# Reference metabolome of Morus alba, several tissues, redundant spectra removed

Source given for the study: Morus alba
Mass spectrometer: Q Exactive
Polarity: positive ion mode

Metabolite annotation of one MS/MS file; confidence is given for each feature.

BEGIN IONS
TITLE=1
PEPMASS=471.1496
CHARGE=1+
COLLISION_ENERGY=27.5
69.034 5 C4H5O+
81.034 4
85.029 7 C4H5O2+
86.097 3
89.060 8 C4H9O2+
97.029 7 C5H5O2+
127.039 6 C6H7O3+
133.028 14 C8H5O2+
137.059 4
178.026 7
181.086 5 C10H13O3+
193.050 100 C10H9O4+
223.132 4
309.112 8 C19H17O4+
END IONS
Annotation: Likely formula C21H26O12 ([M+H]+, ion C21H27O12+). Likely class: Coumarins and derivatives. Estimated probability 0.93.

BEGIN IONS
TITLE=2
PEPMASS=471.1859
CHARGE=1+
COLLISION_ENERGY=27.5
69.071 1
79.055 2
81.034 1
85.029 2
91.055 22 C7H7+
105.070 3
107.086 1
119.049 29 C8H7O+
119.086 1
149.060 100 C9H9O2+
163.076 13 C10H11O2+
205.122 54 C13H17O2+
223.133 98 C13H19O3+
309.111 2
END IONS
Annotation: Tentative composition C22H31O11+. Estimated probability 0.85.

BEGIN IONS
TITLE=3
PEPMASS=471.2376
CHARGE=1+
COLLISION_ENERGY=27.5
67.055 36 C5H7+
69.071 29 C5H9+
79.055 38 C6H7+
81.071 33 C6H9+
91.055 29 C7H7+
93.070 34 C7H9+
95.050 49 C6H7O+
107.049 92 C7H7O+
149.096 66 C10H13O+
263.164 42 C16H23O3+
292.203 82 C18H28O3+•
435.217 63 C27H31O5+
453.226 30
471.238 100 C27H35O7+ (precursor)
END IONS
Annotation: Composition C27H35O7+; not identified further. Estimated probability 0.99.

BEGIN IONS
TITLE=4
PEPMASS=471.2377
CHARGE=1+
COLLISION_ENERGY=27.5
67.055 67 C5H7+
69.071 61 C5H9+
79.055 85 C6H7+
81.071 73 C6H9+
91.055 83 C7H7+
93.070 90 C7H9+
95.086 88 C7H11+
105.070 49 C8H9+
107.086 100 C8H11+
149.096 60 C10H13O+
163.039 60 C9H7O3+
187.039 49 C11H7O3+
291.195 43 C18H27O3+
417.207 81 C27H29O4+
END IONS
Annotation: Composition C27H35O7+; not identified further. Estimated probability 0.94.

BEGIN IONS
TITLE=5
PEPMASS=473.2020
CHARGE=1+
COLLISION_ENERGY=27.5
81.070 42 C6H9+
91.055 32 C7H7+
93.070 47 C7H9+
95.086 32 C7H11+
105.070 63 C8H9+
107.086 97 C8H11+
109.029 42 C6H5O2+
119.086 89 C9H11+
121.101 34 C9H13+
151.075 87 C9H11O2+
161.133 100 C12H17+
179.143 33 C12H19O+
207.138 93 C13H19O2+
225.148 81 C13H21O3+
END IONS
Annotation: Likely formula C22H32O11 ([M+H]+, ion C22H33O11+). Estimated probability 0.91.

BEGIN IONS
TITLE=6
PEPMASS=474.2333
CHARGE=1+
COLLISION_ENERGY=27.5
69.034 47 C4H5O+
81.034 12 C5H5O+
81.071 11 C6H9+
85.029 15 C4H5O2+
95.086 15 C7H11+
105.070 13 C8H9+
107.086 25 C8H11+
119.086 14 C9H11+
121.101 12 C9H13+
125.096 18 C8H13O+
173.133 25 C13H17+
191.143 66 C13H19O+
209.154 100 C13H21O2+
226.152 12
END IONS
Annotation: Likely formula C22H32O10 ([M+NH4]+, ion C22H36NO10+). Estimated probability 0.95.

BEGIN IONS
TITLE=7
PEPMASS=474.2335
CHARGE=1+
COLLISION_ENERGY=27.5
81.071 10 C6H9+
85.029 16 C4H5O2+
91.055 12 C7H7+
105.070 17 C8H9+
107.086 11 C8H11+
109.065 63 C7H9O+
109.102 16 C8H13+
127.039 10 C6H7O3+
131.086 27 C10H11+
133.101 66 C10H13+
135.081 28 C9H11O+
173.133 45 C13H17+
191.143 100 C13H19O+
209.154 39 C13H21O2+
END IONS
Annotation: Likely formula C22H32O10 ([M+NH4]+, ion C22H36NO10+). Estimated probability 0.98.

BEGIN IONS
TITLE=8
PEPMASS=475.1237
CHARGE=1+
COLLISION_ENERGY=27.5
65.039 6 C5H5+
91.055 100 C7H7+
105.070 4 C8H9+
151.076 5 C9H11O2+
165.091 6 C10H13O2+
191.034 6 C10H7O4+
233.045 7 C12H9O5+
257.081 5 C15H13O4+
293.081 17 C18H13O4+
311.091 7 C18H15O5+
323.091 4
335.091 17 C20H15O5+
353.102 6 C20H17O6+
439.104 4
END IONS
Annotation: Tentative composition C23H23O11+. Estimated probability 0.83.

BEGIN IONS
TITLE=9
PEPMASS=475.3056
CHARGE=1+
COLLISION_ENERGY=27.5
67.055 17 C5H7+
81.071 17 C6H9+
93.070 13 C7H9+
95.086 36 C7H11+
107.086 9 C8H11+
109.102 21 C8H13+
119.086 8 C9H11+
123.081 15 C8H11O+
151.075 100 C9H11O2+
165.091 20 C10H13O2+
177.091 14 C11H13O2+
191.107 33 C12H15O2+
205.122 15 C13H17O2+
313.107 15
END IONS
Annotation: Composition C28H43O6+; not identified further. Likely class: Prenol lipids. Estimated probability 1.00.

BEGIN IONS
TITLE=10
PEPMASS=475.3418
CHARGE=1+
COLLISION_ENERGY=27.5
67.055 11 C5H7+
79.055 8 C6H7+
81.034 6 C5H5O+
81.070 12 C6H9+
91.055 6 C7H7+
93.070 7 C7H9+
95.086 11 C7H11+
105.070 6 C8H9+
107.086 7 C8H11+
109.102 12 C8H13+
119.086 6 C9H11+
137.096 13 C9H13O+
165.091 100 C10H13O2+
205.122 7 C13H17O2+
END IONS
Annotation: Composition C29H47O5+; not identified further. Likely class: Prenol lipids. Estimated probability 0.99.

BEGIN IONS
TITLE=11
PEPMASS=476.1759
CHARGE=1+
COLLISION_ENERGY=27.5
69.034 9 C4H5O+
81.034 9 C5H5O+
85.029 19 C4H5O2+
89.060 6 C4H9O2+
97.029 9 C5H5O2+
105.070 42 C8H9+
109.029 9 C6H5O2+
115.055 9 C9H7+
127.039 12 C6H7O3+
133.065 46 C9H9O+
145.050 6 C6H9O4+
161.060 100 C10H9O2+
193.086 79 C11H13O3+
458.274 16
END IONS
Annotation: Likely formula C20H26O12 ([M+NH4]+, ion C20H30NO12+). Likely class: Organooxygen compounds. Estimated probability 0.97.
Possible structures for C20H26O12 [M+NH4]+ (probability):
COc1cc(C=CCO)cc(OC)c1OC1OC(COC(=O)CC(=O)O)C(O)C(O)C1O (in silico) (0.20)
something else (0.80)

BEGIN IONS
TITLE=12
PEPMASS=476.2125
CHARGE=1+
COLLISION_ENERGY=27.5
55.019 19 C3H3O+
57.034 35 C3H5O+
69.034 35 C4H5O+
73.029 32 C3H5O2+
85.029 78 C4H5O2+
97.029 46 C5H5O2+
105.070 21 C8H9+
115.039 25 C5H7O3+
124.052 27 C7H8O2+•
127.039 21 C6H7O3+
133.050 42 C5H9O4+
137.060 28 C8H9O2+
145.050 25 C6H9O4+
165.091 100 C10H13O2+
END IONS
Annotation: Likely formula C21H30O11 ([M+NH4]+, ion C21H34NO11+). Likely class: Organooxygen compounds. Estimated probability 0.97.
Possible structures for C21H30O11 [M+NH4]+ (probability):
Gein, C=CCc1ccc(OC2OC(COC3OCC(O)C(O)C3O)C(O)C(O)C2O)c(OC)c1 (0.44)
something else (0.56)

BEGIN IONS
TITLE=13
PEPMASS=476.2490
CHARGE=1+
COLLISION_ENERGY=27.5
69.071 23 C5H9+
79.055 25 C6H7+
81.071 32 C6H9+
85.029 22 C4H5O2+
93.070 32 C7H9+
95.086 33 C7H11+
105.070 30 C8H9+
107.086 33 C8H11+
109.101 21 C8H13+
119.086 21 C9H11+
121.101 35 C9H13+
165.091 22 C10H13O2+
175.148 37 C13H19+
177.164 100 C13H21+
END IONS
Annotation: Likely formula C22H34O10 ([M+NH4]+, ion C22H38NO10+). Estimated probability 0.94.

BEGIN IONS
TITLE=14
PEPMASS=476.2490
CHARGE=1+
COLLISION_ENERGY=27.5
69.034 6 C4H5O+
81.070 9 C6H9+
85.029 15 C4H5O2+
95.086 14 C7H11+
105.019 6 C3H5O4+
105.070 8 C8H9+
107.086 10 C8H11+
119.086 54 C9H11+
127.039 9 C6H7O3+
133.101 100 C10H13+
135.117 18 C10H15+
175.148 94 C13H19+
193.159 20 C13H21O+
211.169 19 C13H23O2+
END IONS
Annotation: Likely formula C22H34O10 ([M+NH4]+, ion C22H38NO10+). Likely class: Prenol lipids. Estimated probability 0.97.

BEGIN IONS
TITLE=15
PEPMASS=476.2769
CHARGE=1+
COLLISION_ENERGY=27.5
55.055 13 C4H7+
62.061 48 C2H8NO+
67.055 36 C5H7+
69.071 11 C5H9+
79.055 24 C6H7+
81.071 31 C6H9+
91.055 12 C7H7+
93.070 26 C7H9+
95.086 23 C7H11+
98.984 9 H4O4P+
107.086 11 C8H11+
109.102 12 C8H13+
304.263 19 C20H34NO+
335.258 100 C21H35O3+
END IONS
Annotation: LPE 18:3, C23H42NO7P, [M+H]+; lysophosphatidylethanolamine by its class-specific fragments.

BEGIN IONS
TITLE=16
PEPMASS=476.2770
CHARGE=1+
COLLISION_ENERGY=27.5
55.055 9 C4H7+
57.034 8 C3H5O+
67.055 29 C5H7+
69.071 8 C5H9+
79.055 18 C6H7+
81.071 25 C6H9+
91.055 9 C7H7+
93.070 16 C7H9+
95.086 22 C7H11+
107.086 8 C8H11+
109.102 7 C8H13+
121.101 6 C9H13+
304.263 12 C20H34NO+
335.258 100 C21H35O3+
END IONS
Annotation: Lipid: LPE 18:3 (C23H42NO7P, [M+H]+). The chain is known only by its carbons and double bonds.

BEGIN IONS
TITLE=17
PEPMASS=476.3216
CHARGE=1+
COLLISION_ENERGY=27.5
67.055 7 C5H7+
69.034 8 C4H5O+
72.045 8 C3H6NO+
79.055 4 C6H7+
81.071 7 C6H9+
85.029 17 C4H5O2+
95.086 5 C7H11+
97.029 5 C5H5O2+
99.045 4 C5H7O2+
278.248 18 C18H32NO+
296.258 49 C18H34NO2+
314.269 100 C18H36NO3+
315.272 5
476.322 40 C24H46NO8+ (precursor)
END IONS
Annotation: Likely formula C24H45NO8 ([M+H]+, ion C24H46NO8+). Estimated probability 0.85.

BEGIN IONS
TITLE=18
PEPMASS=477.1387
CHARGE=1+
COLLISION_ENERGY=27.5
69.034 4 C4H5O+
85.029 3
121.028 3
179.034 16 C9H7O4+
197.044 2
229.050 2
278.248 4
279.251 3
296.259 5
297.076 100 C17H13O5+
297.262 3
314.269 11
315.086 71 C17H15O6+
315.272 8
END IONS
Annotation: Likely formula C23H24O11 ([M+H]+, ion C23H25O11+). Estimated probability 0.99.

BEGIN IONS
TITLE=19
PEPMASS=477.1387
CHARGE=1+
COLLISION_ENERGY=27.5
69.034 3
85.029 3
121.029 2
179.034 17 C9H7O4+
197.044 2
229.050 2
278.248 2
279.065 2
296.259 3
297.076 100 C17H13O5+
298.078 2
314.269 6
315.086 71 C17H15O6+
315.272 5
END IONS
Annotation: Likely formula C23H24O11 ([M+H]+, ion C23H25O11+). Estimated probability 0.99.

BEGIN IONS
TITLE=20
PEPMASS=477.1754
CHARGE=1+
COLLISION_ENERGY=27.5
97.029 4 C5H5O2+
123.044 13 C7H7O2+
137.060 5 C8H9O2+
147.044 37 C9H7O2+
163.075 16 C10H11O2+
187.075 24 C12H11O2+
205.085 5
265.086 7 C17H13O3+
266.094 4
269.116 7
282.089 10
297.112 100 C18H17O4+
315.122 93 C18H19O5+
316.126 4
END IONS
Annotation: Composition C24H29O10+; not identified further. Estimated probability 0.96.

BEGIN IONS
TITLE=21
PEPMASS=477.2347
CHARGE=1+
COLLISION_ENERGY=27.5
55.055 29 C4H7+
69.034 24 C4H5O+
81.070 19 C6H9+
83.050 27 C5H7O+
85.029 24 C4H5O2+
91.055 64 C7H7+
92.058 24
107.086 20 C8H11+
109.102 48 C8H13+
123.117 23 C9H15+
167.143 21 C11H19O+
169.122 35 C10H17O2+
211.169 93 C13H23O2+
229.180 100 C13H25O3+
END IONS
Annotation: Likely formula C22H36O11 ([M+H]+, ion C22H37O11+). Estimated probability 0.93.

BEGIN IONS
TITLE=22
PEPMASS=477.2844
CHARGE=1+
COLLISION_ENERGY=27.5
67.055 62 C5H7+
79.055 55 C6H7+
81.034 61 C5H5O+
81.071 97 C6H9+
91.055 71 C7H7+
93.070 57 C7H9+
105.070 70 C8H9+
119.086 51 C9H11+
129.070 45 C10H9+
131.085 48 C10H11+
367.226 42
441.264 50 C27H37O5+
459.274 61 C27H39O6+
477.283 100 C27H41O7+ (precursor)
END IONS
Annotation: Composition C27H41O7+; not identified further. Estimated probability 0.97.

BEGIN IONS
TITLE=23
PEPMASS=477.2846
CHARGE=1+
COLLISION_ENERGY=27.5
55.055 83 C4H7+
67.055 91 C5H7+
79.055 96 C6H7+
81.034 60 C5H5O+
81.070 100 C6H9+
91.055 76 C7H7+
93.070 72 C7H9+
95.086 61 C7H11+
97.102 57 C7H13+
105.070 57 C8H9+
107.086 58 C8H11+
385.237 76 C24H33O4+
459.274 79 C27H39O6+
477.284 78 C27H41O7+ (precursor)
END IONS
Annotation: Composition C27H41O7+; not identified further. Estimated probability 0.97.

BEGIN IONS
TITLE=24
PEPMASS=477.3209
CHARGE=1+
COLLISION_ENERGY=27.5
67.055 58 C5H7+
79.055 49 C6H7+
81.071 41 C6H9+
91.055 68 C7H7+
93.070 62 C7H9+
95.086 35 C7H11+
105.070 63 C8H9+
107.086 37 C8H11+
109.101 31 C8H13+
119.086 56 C9H11+
133.101 44 C10H13+
147.117 42 C11H15+
241.195 32 C18H25+
259.206 100 C18H27O+
END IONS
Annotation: Composition C28H45O6+; not identified further. Estimated probability 1.00.

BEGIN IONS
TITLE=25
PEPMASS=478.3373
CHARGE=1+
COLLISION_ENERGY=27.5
67.055 10 C5H7+
69.034 10 C4H5O+
70.066 7 C4H8N+
81.070 10 C6H9+
84.081 5 C5H10N+
85.029 15 C4H5O2+
93.070 5 C7H9+
95.086 7 C7H11+
97.029 5 C5H5O2+
280.263 32 C18H34NO+
298.274 26 C18H36NO2+
316.284 63 C18H38NO3+
317.066 6
478.337 100 C24H48NO8+ (precursor)
END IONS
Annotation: Composition C24H48NO8+; not identified further. Likely class: Fatty Acyls. Estimated probability 0.97.

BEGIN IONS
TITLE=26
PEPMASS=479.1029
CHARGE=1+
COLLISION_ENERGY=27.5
69.034 24 C4H5O+
81.034 24 C5H5O+
85.029 32 C4H5O2+
87.008 9 C3H3O3+
97.029 9 C5H5O2+
99.045 9 C5H7O2+
109.029 21 C6H5O2+
127.039 53 C6H7O3+
163.039 100 C9H7O3+
181.049 90 C9H9O4+
281.081 10 C17H13O4+
299.091 16 C17H15O5+
317.102 13
461.093 7 C18H21O14+
END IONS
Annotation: Tentative composition C18H23O15+. Estimated probability 0.61.

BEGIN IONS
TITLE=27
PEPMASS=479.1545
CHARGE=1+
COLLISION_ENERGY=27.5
69.034 4
79.055 2
81.034 1
85.029 7 C4H5O2+
97.029 2
107.049 2
127.039 1
163.039 100 C9H7O3+
164.042 2
181.050 98 C9H9O4+
182.053 2
281.081 11 C17H13O4+
299.091 16 C17H15O5+
317.102 17 C17H17O6+
END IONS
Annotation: Likely formula C23H26O11 ([M+H]+, ion C23H27O11+). Likely class: Flavonoids. Estimated probability 0.95.

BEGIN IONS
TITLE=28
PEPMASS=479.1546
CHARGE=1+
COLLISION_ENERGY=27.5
69.034 8 C4H5O+
79.055 3
81.034 3
81.071 4 C6H9+
85.029 11 C4H5O2+
86.097 4
107.050 3
127.039 3
163.039 96 C9H7O3+
181.050 100 C9H9O4+
281.081 9 C17H13O4+
299.091 14 C17H15O5+
316.284 3
317.102 15 C17H17O6+
END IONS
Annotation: Composition C23H27O11+; not identified further. Likely class: Flavonoids. Estimated probability 1.00.

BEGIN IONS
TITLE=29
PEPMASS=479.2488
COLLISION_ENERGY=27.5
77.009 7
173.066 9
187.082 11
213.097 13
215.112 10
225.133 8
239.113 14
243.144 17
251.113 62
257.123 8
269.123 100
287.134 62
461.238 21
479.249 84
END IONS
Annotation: Not annotated.

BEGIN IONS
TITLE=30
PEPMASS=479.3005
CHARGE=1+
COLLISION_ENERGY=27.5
67.055 100 C5H7+
69.034 51 C4H5O+
79.055 70 C6H7+
81.071 100 C6H9+
91.055 85 C7H7+
93.070 93 C7H9+
95.086 68 C7H11+
105.070 77 C8H9+
107.086 50 C8H11+
119.086 67 C9H11+
131.086 61 C10H11+
369.242 41 C24H33O3+
461.289 65 C27H41O6+
479.300 71 C27H43O7+ (precursor)
END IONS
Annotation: Composition C27H43O7+; not identified further. Estimated probability 0.93.

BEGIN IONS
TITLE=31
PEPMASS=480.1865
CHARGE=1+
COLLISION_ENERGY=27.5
69.034 4 C4H5O+
85.029 5 C4H5O2+
123.044 10 C7H7O2+
145.065 3
147.044 35 C9H7O2+
149.060 10 C9H9O2+
161.060 3
173.060 24 C11H9O2+
187.075 3
215.071 3
255.102 8 C16H15O3+
283.096 67 C17H15O4+
301.107 100 C17H17O5+
445.149 3
END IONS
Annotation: Formula C23H26O10 ([M+NH4]+), rings plus double bonds: 11. No structure assigned.

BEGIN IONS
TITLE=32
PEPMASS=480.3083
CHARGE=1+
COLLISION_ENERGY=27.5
55.055 2
60.082 17 C3H10N+
71.074 8
79.055 2
81.071 3
86.097 55 C5H12N+
93.070 2
97.065 3
98.985 5 H4O4P+
104.107 98 C5H14NO+
125.000 30 C2H6O4P+
184.073 100 C5H15NO4P+
462.296 5
480.308 17 C23H47NO7P+ (precursor)
END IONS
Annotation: Lipid: LPC 15:1 (C23H46NO7P, [M+H]+).

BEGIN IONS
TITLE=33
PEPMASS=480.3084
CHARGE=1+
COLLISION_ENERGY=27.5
55.055 3
60.082 19 C3H10N+
67.055 3
71.074 7
81.071 3
86.097 54 C5H12N+
98.985 4 H4O4P+
104.107 100 C5H14NO+
125.000 28 C2H6O4P+
163.039 6 C9H7O3+
184.073 100 C5H15NO4P+
207.066 6 C11H11O4+
462.298 7 C23H45NO6P+
480.308 18 C23H47NO7P+ (precursor)
END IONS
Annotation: [M+H]+ of LPC 15:1, C23H46NO7P (rule-based lipid annotation). Double-bond position and branching are not determined.
